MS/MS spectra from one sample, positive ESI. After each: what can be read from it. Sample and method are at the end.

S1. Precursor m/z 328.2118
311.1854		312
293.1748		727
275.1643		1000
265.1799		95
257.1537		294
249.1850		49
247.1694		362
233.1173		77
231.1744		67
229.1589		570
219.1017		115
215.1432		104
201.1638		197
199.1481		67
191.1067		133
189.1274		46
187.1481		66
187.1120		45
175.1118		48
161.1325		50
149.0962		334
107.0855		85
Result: The ion is C17H30NO5+. (p = 1.00). Retention 9.0 min.
Assigned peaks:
311.1854 C17H27O5+ (loss of NH3)
293.1748 C17H25O4+ (loss of H2O + NH3)
275.1643 C17H23O3+ (loss of 2 H2O + NH3)
265.1799 C16H25O3+ (loss of CH5NO2)
257.1537 C17H21O2+ (loss of H9NO3)
249.1850 C16H25O2+ (loss of CH5NO3)
247.1694 C16H23O2+ (loss of CH7NO3)
233.1173 C14H17O3+ (loss of C3H13NO2)
231.1744 C16H23O+ (loss of CH7NO4)
229.1589 C16H21O+ (loss of CH9NO4)
215.1432 C15H19O+ (loss of C2H11NO4)
201.1638 C15H21+ (loss of C2H9NO5)
199.1481 C15H19+ (loss of C2H11NO5)
187.1481 C14H19+ (loss of C3H11NO5)
175.1118 C12H15O+ (loss of C5H15NO4)
161.1325 C12H17+ (loss of C5H13NO5)
149.0962 C10H13O+ (loss of C7H17NO4)
107.0855 C8H11+

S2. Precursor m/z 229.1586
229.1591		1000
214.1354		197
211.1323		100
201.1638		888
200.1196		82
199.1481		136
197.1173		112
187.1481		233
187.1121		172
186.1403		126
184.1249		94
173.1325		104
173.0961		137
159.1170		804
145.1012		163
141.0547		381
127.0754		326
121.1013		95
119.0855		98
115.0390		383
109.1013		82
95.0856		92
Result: The ion is C16H21O+. (p = 1.00). Retention 9.0 min.
Assigned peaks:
229.1591 C16H21O+ precursor
214.1354 C15H18O+•
201.1638 C15H21+ (loss of CO)
199.1481 C15H19+ (loss of CH2O)
187.1481 C14H19+ (loss of C2H2O)
187.1121 C13H15O+ (loss of C3H6)
186.1403 C14H18+•
184.1249 C14H16+•
173.1325 C13H17+ (loss of C3H4O)
173.0961 C12H13O+ (loss of C4H8)
159.1170 C12H15+ (loss of C4H6O)
145.1012 C11H13+ (loss of C5H8O)
121.1013 C9H13+ (loss of C7H8O)
119.0855 C9H11+ (loss of C7H10O)
109.1013 C8H13+ (loss of C8H8O)
95.0856 C7H11+ (loss of C9H10O)

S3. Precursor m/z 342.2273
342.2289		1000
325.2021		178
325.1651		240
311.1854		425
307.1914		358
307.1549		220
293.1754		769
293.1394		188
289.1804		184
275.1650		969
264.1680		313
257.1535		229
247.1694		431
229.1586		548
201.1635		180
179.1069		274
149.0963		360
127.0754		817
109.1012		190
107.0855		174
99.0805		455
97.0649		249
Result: The ion is C18H32NO5+. (p = 0.99). Retention 9.0 min.
Assigned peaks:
342.2289 C18H32NO5+ precursor
325.2021 C18H29O5+ (loss of NH3)
311.1854 C17H27O5+ (loss of CH5N)
307.1914 C18H27O4+ (loss of H2O + NH3)
293.1754 C17H25O4+ (loss of CH7NO)
289.1804 C18H25O3+ (loss of 2 H2O + NH3)
275.1650 C17H23O3+ (loss of CH9NO2)
257.1535 C17H21O2+ (loss of CH11NO3)
247.1694 C16H23O2+ (loss of C2H9NO3)
229.1586 C16H21O+ (loss of C2H11NO4)
201.1635 C15H21+ (loss of C3H11NO5)
179.1069 C11H15O2+ (loss of C7H17NO3)
149.0963 C10H13O+ (loss of C8H19NO4)
127.0754 C7H11O2+
109.1012 C8H13+
107.0855 C8H11+
99.0805 C6H11O+
97.0649 C6H9O+

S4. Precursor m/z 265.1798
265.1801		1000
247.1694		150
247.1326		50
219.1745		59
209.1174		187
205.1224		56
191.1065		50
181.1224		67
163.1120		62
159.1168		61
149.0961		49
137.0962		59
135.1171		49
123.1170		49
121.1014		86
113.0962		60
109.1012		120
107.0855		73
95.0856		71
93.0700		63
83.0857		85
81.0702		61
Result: The ion is C16H25O3+. (p = 0.99). Retention 9.0 min.
Assigned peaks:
265.1801 C16H25O3+ precursor
247.1694 C16H23O2+ (loss of H2O)
219.1745 C15H23O+ (loss of CH2O2)
209.1174 C12H17O3+ (loss of C4H8)
205.1224 C13H17O2+ (loss of C3H8O)
191.1065 C12H15O2+ (loss of C4H10O)
181.1224 C11H17O2+ (loss of C5H8O)
163.1120 C11H15O+ (loss of C5H10O2)
159.1168 C12H15+ (loss of C4H10O3)
149.0961 C10H13O+ (loss of C6H12O2)
137.0962 C9H13O+ (loss of C7H12O2)
135.1171 C10H15+ (loss of C6H10O3)
123.1170 C9H15+ (loss of C7H10O3)
121.1014 C9H13+ (loss of C7H12O3)
113.0962 C7H13O+ (loss of C9H12O2)
109.1012 C8H13+ (loss of C8H12O3)
107.0855 C8H11+ (loss of C8H14O3)
95.0856 C7H11+ (loss of C9H14O3)
93.0700 C7H9+ (loss of C9H16O3)
83.0857 C6H11+ (loss of C10H14O3)
81.0702 C6H9+ (loss of C10H16O3)

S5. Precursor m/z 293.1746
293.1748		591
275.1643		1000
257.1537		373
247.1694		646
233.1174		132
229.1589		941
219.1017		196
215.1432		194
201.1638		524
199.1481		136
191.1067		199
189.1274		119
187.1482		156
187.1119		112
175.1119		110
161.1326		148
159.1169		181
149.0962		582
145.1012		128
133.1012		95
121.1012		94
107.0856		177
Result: The ion is C17H25O4+. (p = 1.00). Retention 8.9 min.
Assigned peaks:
293.1748 C17H25O4+ precursor
275.1643 C17H23O3+ (loss of H2O)
257.1537 C17H21O2+ (loss of 2 H2O)
247.1694 C16H23O2+ (loss of CH2O2)
233.1174 C14H17O3+ (loss of C3H8O)
229.1589 C16H21O+ (loss of CH2O2 + H2O)
219.1017 C13H15O3+ (loss of C4H10O)
215.1432 C15H19O+ (loss of C2H6O3)
201.1638 C15H21+ (loss of C2H4O4)
199.1481 C15H19+ (loss of C2H6O4)
191.1067 C12H15O2+ (loss of C5H10O2)
189.1274 C13H17O+ (loss of C4H8O3)
187.1482 C14H19+ (loss of C3H6O4)
187.1119 C13H15O+ (loss of C4H10O3)
175.1119 C12H15O+ (loss of C5H10O3)
161.1326 C12H17+ (loss of C5H8O4)
159.1169 C12H15+ (loss of C5H10O4)
149.0962 C10H13O+ (loss of C7H12O3)
145.1012 C11H13+ (loss of C6H12O4)
133.1012 C10H13+ (loss of C7H12O4)
121.1012 C9H13+ (loss of C8H12O4)
107.0856 C8H11+ (loss of C9H14O4)

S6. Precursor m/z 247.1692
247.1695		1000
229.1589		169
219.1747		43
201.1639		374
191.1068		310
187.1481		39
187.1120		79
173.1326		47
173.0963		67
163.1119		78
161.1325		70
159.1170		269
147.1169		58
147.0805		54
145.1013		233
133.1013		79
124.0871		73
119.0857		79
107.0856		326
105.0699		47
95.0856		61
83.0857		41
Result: The ion is C16H23O2+. (p = 1.00) Possibly an in-source product of S1. Retention 9.0 min.
Assigned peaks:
247.1695 C16H23O2+ precursor
229.1589 C16H21O+ (loss of H2O)
219.1747 C15H23O+ (loss of CO)
201.1639 C15H21+ (loss of CH2O2)
191.1068 C12H15O2+ (loss of C4H8)
187.1481 C14H19+ (loss of C2H4O2)
187.1120 C13H15O+ (loss of C3H8O)
173.1326 C13H17+ (loss of C3H6O2)
173.0963 C12H13O+ (loss of C4H10O)
163.1119 C11H15O+ (loss of C5H8O)
161.1325 C12H17+ (loss of C4H6O2)
159.1170 C12H15+ (loss of C4H8O2)
147.1169 C11H15+ (loss of C5H8O2)
147.0805 C10H11O+ (loss of C6H12O)
145.1013 C11H13+ (loss of C5H10O2)
133.1013 C10H13+ (loss of C6H10O2)
119.0857 C9H11+ (loss of C7H12O2)
107.0856 C8H11+ (loss of C8H12O2)
105.0699 C8H9+ (loss of C8H14O2)
95.0856 C7H11+ (loss of C9H12O2)
83.0857 C6H11+ (loss of C10H12O2)

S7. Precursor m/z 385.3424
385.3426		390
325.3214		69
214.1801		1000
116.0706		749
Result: Ion C22H45N2O3+, likely [M+H]+ of C22H44N2O3; structure open. Likely class: Organonitrogen compounds. (p = 0.99). Retention 9.0 min.
Assigned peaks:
385.3426 C22H45N2O3+ precursor
325.3214 C20H41N2O+ (loss of C2H4O2)
214.1801 C12H24NO2+ (loss of C10H21NO)
116.0706 C5H10NO2+

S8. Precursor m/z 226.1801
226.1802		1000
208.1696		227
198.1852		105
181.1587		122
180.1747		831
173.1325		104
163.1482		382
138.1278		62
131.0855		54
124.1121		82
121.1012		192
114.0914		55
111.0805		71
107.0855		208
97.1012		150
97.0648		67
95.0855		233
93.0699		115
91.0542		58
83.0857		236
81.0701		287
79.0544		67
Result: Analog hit: Brassylic acid | O=C(O)CCCCCCCCCCCC(=O)O | [M+H-H2O]+ | delta -0.9840 | +HN -O. That gives C13H24NO2+. Suggests O replaced by NH (such as acid to amide). The formula is firmer than the structure. Retention 8.9 min.
Assigned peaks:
226.1802 C13H24NO2+ precursor
208.1696 C13H22NO+ (loss of H2O)
181.1587 C12H21O+ (loss of CH3NO)
180.1747 C12H22N+ (loss of CH2O2)
173.1325 C13H17+ (loss of 2 H2O + NH3)
163.1482 C12H19+ (loss of CH5NO2)
138.1278 C9H16N+ (loss of C4H8O2)
131.0855 C10H11+ (loss of C3H13NO2)
124.1121 C8H14N+ (loss of C5H10O2)
121.1012 C9H13+ (loss of C4H11NO2)
114.0914 C6H12NO+ (loss of C7H12O)
111.0805 C7H11O+ (loss of C6H13NO)
107.0855 C8H11+ (loss of C5H13NO2)
97.1012 C7H13+ (loss of C6H11NO2)
97.0648 C6H9O+ (loss of C7H15NO)
95.0855 C7H11+ (loss of C6H13NO2)
93.0699 C7H9+ (loss of C6H15NO2)
91.0542 C7H7+ (loss of C6H17NO2)
83.0857 C6H11+ (loss of C7H13NO2)
81.0701 C6H9+ (loss of C7H15NO2)
79.0544 C6H7+ (loss of C7H17NO2)

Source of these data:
Source given for the study: Ocean Environmental Samples
Acquired on: Q Exactive
Method: Q Exactive LC-MS
Data set: 220420 PlumesBlooms EnvMetabOrbi
